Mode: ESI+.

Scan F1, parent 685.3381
- large (> 20 %): 289.098	375.170 [C23H23N2O3+]
- medium (5–20 %): 144.082 [C10H10N+]	233.107 [C16H13N2+]	247.086	249.138 [C17H17N2+]	251.155 [C17H19N2+]	261.101 [C17H13N2O+]	287.082 [C18H11N2O2+]	290.101	303.113 [C19H15N2O2+]	343.145	347.105	362.163 [C25H20N3+]	376.177	433.175
- small (≤ 5 %): 259.084	275.083	348.149 [C24H18N3+]	419.156
Annotation: [M]+, C42H45N4O5, CC=C1CN2CCc3c([nH]c4ccccc34)C2CC1C(Cc1c[n+]2c(c3[nH]c4ccccc4c13)CC1C(C(=O)OC)=COC(C)C1C2)C(=O)OC, 20'-episerpentinine [level 2]. Compound class: Corynanthean-type alkaloids.

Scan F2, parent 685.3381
- large (> 20 %): 219.091 [C15H11N2+]	232.102	233.108 [C16H13N2+]	246.079	259.089 [C17H11N2O+]	261.103 [C17H13N2O+]	287.084	289.098 [C18H13N2O2+]	303.112 [C19H15N2O2+]	375.169
- medium (5–20 %): 144.080 [C10H10N+]	206.083 [C11H12NO3+]	208.100	218.083	231.090	243.091 [C17H11N2+]	245.109 [C17H13N2+]	247.095 [C14H15O4+]	260.101 [C13H14N3O3+]	275.082 [C17H11N2O2+]	343.143	347.103 [C20H15N2O4+]
Annotation: [M]+ of C42H45N4O5. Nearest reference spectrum 20'-episerpentinine, O=C(OC)C(Cc1c[n+]2c(c3[nH]c4ccccc4c13)CC1C(C(=O)OC)=COC(C)C1C2)C1CC2c3[nH]c4ccccc4c3CCN2CC1=CC; the fit is partial, so an isomer is as likely.

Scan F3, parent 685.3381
- large (> 20 %): 375.170 [C23H23N2O3+]	376.176	685.337 [C42H45N4O5+ (precursor)]
- medium (5–20 %): 144.080 [C10H10N+]	249.140 [C17H17N2+]	251.154 [C17H19N2+]	289.097 [C18H13N2O2+]	347.108 [C25H15O2+]	362.161	403.164 [C24H23N2O4+]	419.160	433.174 [C25H25N2O5+]	435.191 [C25H27N2O5+]	653.306
Annotation: Tentative: 20'-episerpentinine (C42H45N4O5, [M]+), CC=C1CN2CCc3c([nH]c4ccccc34)C2CC1C(Cc1c[n+]2c(c3[nH]c4ccccc4c13)CC1C(C(=O)OC)=COC(C)C1C2)C(=O)OC, or a close isomer. (Alkaloids and derivatives > Corynanthean-type alkaloids).

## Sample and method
Material: pure compound standard: 20-episerpentinine
Run type: standard
Extract: methanol
Method: LC-ESI-QTOF positive mode, C18, MS/MS 30/50/70 eV
Data set: MetaboLights MTBLS142 - GNPS Collected tandem mass spectrometry data on monoterpene indole alkaloids from natural product chemistry research
